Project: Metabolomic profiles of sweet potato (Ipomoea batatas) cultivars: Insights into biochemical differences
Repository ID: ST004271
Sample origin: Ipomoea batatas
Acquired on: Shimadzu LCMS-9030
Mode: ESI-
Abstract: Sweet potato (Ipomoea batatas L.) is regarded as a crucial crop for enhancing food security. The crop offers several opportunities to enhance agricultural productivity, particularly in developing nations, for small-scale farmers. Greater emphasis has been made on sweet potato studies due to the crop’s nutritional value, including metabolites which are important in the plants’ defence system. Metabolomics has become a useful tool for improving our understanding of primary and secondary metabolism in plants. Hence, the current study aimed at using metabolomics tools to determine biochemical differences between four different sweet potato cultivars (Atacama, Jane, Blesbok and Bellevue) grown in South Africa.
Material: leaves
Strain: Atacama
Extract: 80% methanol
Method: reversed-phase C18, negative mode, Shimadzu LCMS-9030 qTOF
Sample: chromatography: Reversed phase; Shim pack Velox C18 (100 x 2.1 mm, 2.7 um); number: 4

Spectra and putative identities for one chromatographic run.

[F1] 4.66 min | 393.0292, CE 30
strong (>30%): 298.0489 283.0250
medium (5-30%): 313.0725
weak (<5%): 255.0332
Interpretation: Ion C17H13O9S-, likely [M-H]- of C17H14O9S; structure open. (p = 0.99).
Annotated peaks: 313.0725 C17H13O6- (loss of SO3) | 298.0489 C16H10O6-•

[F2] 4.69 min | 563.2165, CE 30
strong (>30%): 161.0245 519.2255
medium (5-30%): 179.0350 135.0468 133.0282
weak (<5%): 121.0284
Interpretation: Ion C28H35O12-, likely [M-H]- of C28H36O12; structure open. (p = 0.99).
Annotated peaks: 519.2255 C27H35O10- (loss of CO2) | 179.0350 C9H7O4- | 161.0245 C9H5O3-

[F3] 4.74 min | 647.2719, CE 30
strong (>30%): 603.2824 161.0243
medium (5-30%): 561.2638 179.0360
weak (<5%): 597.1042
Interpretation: The ion is C33H43O13-. (p = 0.98).
Annotated peaks: 603.2824 C32H43O11- (loss of CO2) | 161.0243 C9H5O3-

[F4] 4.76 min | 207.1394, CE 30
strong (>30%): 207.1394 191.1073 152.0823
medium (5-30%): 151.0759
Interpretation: Ion C13H19O2-, likely [M-H]- of C13H20O2; structure open. (p = 0.97).
Annotated peaks: 207.1394 precursor | 191.1073 C12H15O2- (loss of CH4) | 151.0759 C9H11O2- (loss of C4H8)
Structure candidates for C13H20O2 [M-H]-, most likely first: 2-tert-butyl-5-propan-2-ylbenzene-1,4-diol, CC(C)c1cc(O)c(C(C)(C)C)cc1O (5%) | 4,5-ditert-butylcyclopent-4-ene-1,3-dione, CC(C)(C)C1=C(C(C)(C)C)C(=O)CC1=O (4%) | 2-tert-butyl-6-propan-2-ylbenzene-1,4-diol, CC(C)c1cc(O)cc(C(C)(C)C)c1O (3%) | other (88%)

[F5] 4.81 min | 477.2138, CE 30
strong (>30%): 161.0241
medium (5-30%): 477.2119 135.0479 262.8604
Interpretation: Ion C25H33O9-, likely [M-H]- of C25H34O9; structure open. (p = 0.97).
Annotated peaks: 477.2119 precursor | 161.0241 C9H5O3-

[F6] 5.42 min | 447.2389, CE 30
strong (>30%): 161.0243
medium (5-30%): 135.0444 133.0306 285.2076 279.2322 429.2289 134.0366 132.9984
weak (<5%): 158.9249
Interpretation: Ion C25H35O7-, likely [M-H]- of C25H36O7; structure open. (p = 0.98).
Annotated peaks: 429.2289 C25H33O6- (loss of H2O) | 285.2076 C16H29O4- | 279.2322 C18H31O2- | 161.0243 C9H5O3- | 135.0444 C8H7O2-

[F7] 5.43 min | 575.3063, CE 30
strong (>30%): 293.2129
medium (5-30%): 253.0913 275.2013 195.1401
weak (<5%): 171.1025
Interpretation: The ion is C28H47O12-. Class: Fatty Acyls. (p = 0.99).
Annotated peaks: 293.2129 C18H29O3- | 275.2013 C18H27O2-

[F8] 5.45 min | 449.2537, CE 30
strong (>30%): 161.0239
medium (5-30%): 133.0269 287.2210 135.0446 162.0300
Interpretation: The ion is C25H37O7-. Class: Cinnamic acids and derivatives. (p = 1.00).
Annotated peaks: 161.0239 C9H5O3- | 135.0446 C8H7O2-

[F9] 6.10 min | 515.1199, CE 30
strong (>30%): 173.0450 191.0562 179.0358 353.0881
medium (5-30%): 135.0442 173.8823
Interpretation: [M-H]- of 3,4-di-O-caffeoylquinic acid (C25H24O12); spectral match. O=C(C=Cc1ccc(O)c(O)c1)OC1CC(O)(C(=O)O)CC(O)C1OC(=O)C=Cc1ccc(O)c(O)c1 The isomer Isochlorogenic acid A (O=C(C=Cc1ccc(O)c(O)c1)OC1CC(O)(C(=O)O)CC(OC(=O)C=Cc2ccc(O)c(O)c2)C1O) fits about as well. Compound class: Organic oxygen compounds > Organooxygen compounds.
Annotated peaks: 353.0881 C16H17O9- | 191.0562 C7H11O6- | 179.0358 C9H7O4- | 173.0450 C7H9O5- | 135.0442 C8H7O2-

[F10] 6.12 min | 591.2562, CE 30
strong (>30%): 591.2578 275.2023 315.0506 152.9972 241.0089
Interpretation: The ion is C27H44O12P-. Class: Glycerophospholipids. (p = 0.98).
Annotated peaks: 591.2578 precursor | 315.0506 C16H11O7- | 275.2023 C18H27O2-

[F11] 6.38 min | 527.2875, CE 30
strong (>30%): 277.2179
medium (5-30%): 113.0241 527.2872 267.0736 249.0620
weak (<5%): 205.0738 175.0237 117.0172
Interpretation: Ion C27H43O10-, likely [M-H]- of C27H44O10; structure open. (p = 0.97).
Annotated peaks: 527.2872 precursor | 277.2179 C18H29O2- | 249.0620 C9H13O8- | 175.0237 C6H7O6- | 113.0241 C5H5O3-
Structure candidates for C27H44O10 [M-H]-, most likely first: CCC=CCC=CCC=CCCCCCCCC(=O)OCC(O)COC1OC(C(=O)O)C(O)C(O)C1O (in silico) (13%) | other (87%)

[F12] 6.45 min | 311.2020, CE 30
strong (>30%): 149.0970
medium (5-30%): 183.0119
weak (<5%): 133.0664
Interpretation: Ion C21H27O2-, likely [M-H]- of C21H28O2; structure open. Class: Benzene and substituted derivatives. (p = 1.00).
Annotated peaks: 149.0970 C10H13O-
Structure candidates for C21H28O2 [M-H]-, most likely first: 4-tert-butyl-2-[(5-tert-butyl-2-hydroxyphenyl)methyl]phenol, CC(C)(C)c1ccc(O)c(Cc2cc(C(C)(C)C)ccc2O)c1 (7%) | Cc1ccc(C(C)C)c(O)c1Cc1c(C)ccc(C(C)C)c1O (7%) | 2-tert-butyl-6-[(3-tert-butyl-2-hydroxyphenyl)methyl]phenol, CC(C)(C)c1cccc(Cc2cccc(C(C)(C)C)c2O)c1O (5%) | 4-butan-2-yl-2-[(5-butan-2-yl-2-hydroxyphenyl)methyl]phenol, CCC(C)c1ccc(O)c(Cc2cc(C(C)CC)ccc2O)c1 (4%) | Cc1cc(Cc2cc(C)c(C(C)C)cc2O)c(O)cc1C(C)C (3%) | other (74%)

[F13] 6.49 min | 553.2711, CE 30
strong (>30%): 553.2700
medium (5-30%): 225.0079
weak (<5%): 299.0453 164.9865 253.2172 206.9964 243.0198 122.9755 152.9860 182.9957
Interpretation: The ion is C25H45O11S-. Class: Glycerolipids. (p = 0.98).
Annotated peaks: 553.2700 precursor | 299.0453 C9H15O9S- | 253.2172 C16H29O2- | 225.0079 C6H9O7S- | 206.9964 C6H7O6S- | 164.9865 C4H5O5S- | 152.9860 C3H5O5S- | 122.9755 C2H3O4S-

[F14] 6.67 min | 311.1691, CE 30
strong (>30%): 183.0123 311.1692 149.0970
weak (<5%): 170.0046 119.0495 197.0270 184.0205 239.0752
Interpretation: Ion C17H27O3S-, likely [M-H]- of C17H28O3S; structure open. (p = 0.95).
Annotated peaks: 311.1692 precursor | 183.0123 C8H7O3S- | 149.0970 C10H13O-
Structure candidates for C17H28O3S [M-H]-, most likely first: 4-undecan-6-ylbenzenesulfonic acid, CCCCCC(CCCCC)c1ccc(S(=O)(=O)O)cc1 (7%) | 4-undecan-3-ylbenzenesulfonic acid, CCCCCCCCC(CC)c1ccc(S(=O)(=O)O)cc1 (4%) | C11-LAS, CCCCCCC(CCCC)c1ccc(S(=O)(=O)O)cc1 (3%) | other (86%)

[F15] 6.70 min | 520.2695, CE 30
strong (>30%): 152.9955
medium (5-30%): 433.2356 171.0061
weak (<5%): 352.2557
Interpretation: The ion is C24H43NO9P-. Class: Glycerophospholipids. (p = 1.00).
Annotated peaks: 433.2356 C21H38O7P- (loss of C3H5NO2) | 171.0061 C3H8O6P- | 152.9955 C3H6O5P-

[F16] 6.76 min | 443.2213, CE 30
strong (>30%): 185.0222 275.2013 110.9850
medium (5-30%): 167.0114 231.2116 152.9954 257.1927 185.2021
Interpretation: The ion is C22H36O7P-. Class: Glycerophospholipids. (p = 0.97).
Annotated peaks: 275.2013 C18H27O2- | 231.2116 C17H27- | 185.0222 C4H10O6P- | 167.0114 C4H8O5P- | 152.9954 C3H6O5P- | 110.9850 CH4O4P-

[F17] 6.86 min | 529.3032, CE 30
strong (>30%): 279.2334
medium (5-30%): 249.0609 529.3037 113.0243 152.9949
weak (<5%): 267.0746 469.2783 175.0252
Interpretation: Ion C27H45O10-, likely [M-H]- of C27H46O10; structure open. (p = 0.95).
Annotated peaks: 529.3037 precursor | 279.2334 C18H31O2- | 249.0609 C9H13O8- | 113.0243 C5H5O3-
Structure candidates for C27H46O10 [M-H]-, most likely first: CCCCCC=CCC=CCCCCCCCC(=O)OCC(O)COC1OC(C(=O)O)C(O)C(O)C1O (16%) | other (84%)

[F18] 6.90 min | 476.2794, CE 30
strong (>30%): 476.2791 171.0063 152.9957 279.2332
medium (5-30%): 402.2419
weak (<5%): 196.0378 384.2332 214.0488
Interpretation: Level 3: LPE 18:2 | C23H44NO7P | [M-H]-. Double-bond position and branching are not determined.
Annotated peaks: 476.2791 precursor | 402.2419 C20H37NO5P- (loss of C3H6O2) | 279.2332 C18H31O2- | 196.0378 C5H11NO5P- | 171.0063 C3H8O6P- | 152.9957 C3H6O5P-

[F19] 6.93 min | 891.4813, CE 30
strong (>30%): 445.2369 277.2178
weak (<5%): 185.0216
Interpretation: The ion is C44H77O14P2-. Class: Glycerophospholipids. This ion alone may not settle the call. (p = 0.96).
Annotated peaks: 277.2178 C18H29O2-

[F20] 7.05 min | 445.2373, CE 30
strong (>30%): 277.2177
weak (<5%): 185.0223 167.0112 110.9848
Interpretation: Ion C22H38O7P-, likely [M-H]- of C22H39O7P; structure open. Class: Glycerophospholipids. (p = 0.97).
Annotated peaks: 277.2177 C18H29O2-
Structure candidates for C22H39O7P [M-H]-, most likely first: CCC=CCC=CCC=CCCCCCCCC(=O)OCC(O)COP(=O)(O)OC (in silico) (13%) | CCC=CCC=CCC=CCCCCCCCC(=O)OC(CO)COP(=O)(O)OC (in silico) (4%) | other (83%)

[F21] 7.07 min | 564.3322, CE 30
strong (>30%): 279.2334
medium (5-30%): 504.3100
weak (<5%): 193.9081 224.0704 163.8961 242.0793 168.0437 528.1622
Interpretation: LPC 18:2, C26H50NO7P, [M+HCOO]-; lysophosphatidylcholine by its class-specific fragments.
Annotated peaks: 504.3100 C25H47NO7P- (loss of C2H4O2) | 279.2334 C18H31O2-

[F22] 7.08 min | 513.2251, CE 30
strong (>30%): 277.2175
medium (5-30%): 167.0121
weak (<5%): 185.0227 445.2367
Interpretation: Ion C23H39NaO9P-, likely [M-H+HCOONa]- of C22H39O7P; structure open. This ion alone may not settle the call. (p = 0.90).
Annotated peaks: 277.2175 C18H29O2-

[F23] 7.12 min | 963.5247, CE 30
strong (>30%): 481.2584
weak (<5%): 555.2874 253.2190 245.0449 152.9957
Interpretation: The ion is C44H85O18P2-. Class: Glycerophospholipids. This ion alone may not settle the call. (p = 0.98)

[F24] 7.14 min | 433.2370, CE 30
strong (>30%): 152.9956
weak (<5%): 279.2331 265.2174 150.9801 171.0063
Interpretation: The ion is C21H38O7P-. Class: Glycerophospholipids. (p = 0.98).
Annotated peaks: 152.9956 C3H6O5P-

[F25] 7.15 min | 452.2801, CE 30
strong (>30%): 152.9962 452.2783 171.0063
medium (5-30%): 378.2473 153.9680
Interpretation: Ion C21H43NO7P-, likely [M-H]- of C21H44NO7P; structure open. Class: Glycerophospholipids. (p = 0.98).
Annotated peaks: 452.2783 precursor | 171.0063 C3H8O6P- | 152.9962 C3H6O5P-
Structure candidates for C21H44NO7P [M-H]-, most likely first: GPNAE 16:0, CCCCCCCCCCCCCCCC(=O)NCCOP(=O)(O)OCC(O)CO (36%) | CCCCCCCCCCCCCCCC(=O)C(CN)OP(=O)(O)OCC(O)CO (20%) | other (44%)

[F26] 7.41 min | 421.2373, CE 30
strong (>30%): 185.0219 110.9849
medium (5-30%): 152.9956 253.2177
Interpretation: Ion C20H38O7P-, likely [M-H]- of C20H39O7P; structure open. (p = 0.92).
Annotated peaks: 253.2177 C16H29O2- | 185.0219 C4H10O6P- | 152.9956 C3H6O5P- | 110.9849 CH4O4P-
Structure candidates for C20H39O7P [M-H]-, most likely first: CCCCCCC=CCCCCCCCC(=O)OCC(O)COP(=O)(O)OC (in silico) (17%) | other (83%)

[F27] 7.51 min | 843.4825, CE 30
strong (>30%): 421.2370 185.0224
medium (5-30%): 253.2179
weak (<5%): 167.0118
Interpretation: The ion is C40H77O14P2-. Class: Glycerophospholipids. This ion alone may not settle the call. (p = 0.94).
Annotated peaks: 253.2179 C16H29O2- | 185.0224 C4H10O6P-

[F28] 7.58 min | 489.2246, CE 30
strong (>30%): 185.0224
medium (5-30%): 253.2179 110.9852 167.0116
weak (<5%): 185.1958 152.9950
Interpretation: Ion C21H39NaO9P-, likely [M-H+HCOONa]- of C20H39O7P; structure open. Class: Glycerophospholipids. This ion alone may not settle the call. (p = 0.90).
Annotated peaks: 253.2179 C16H29O2-

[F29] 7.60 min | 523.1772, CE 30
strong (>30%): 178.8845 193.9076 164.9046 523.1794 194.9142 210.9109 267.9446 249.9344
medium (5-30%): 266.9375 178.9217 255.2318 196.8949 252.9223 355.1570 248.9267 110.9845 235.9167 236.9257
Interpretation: Not annotated.
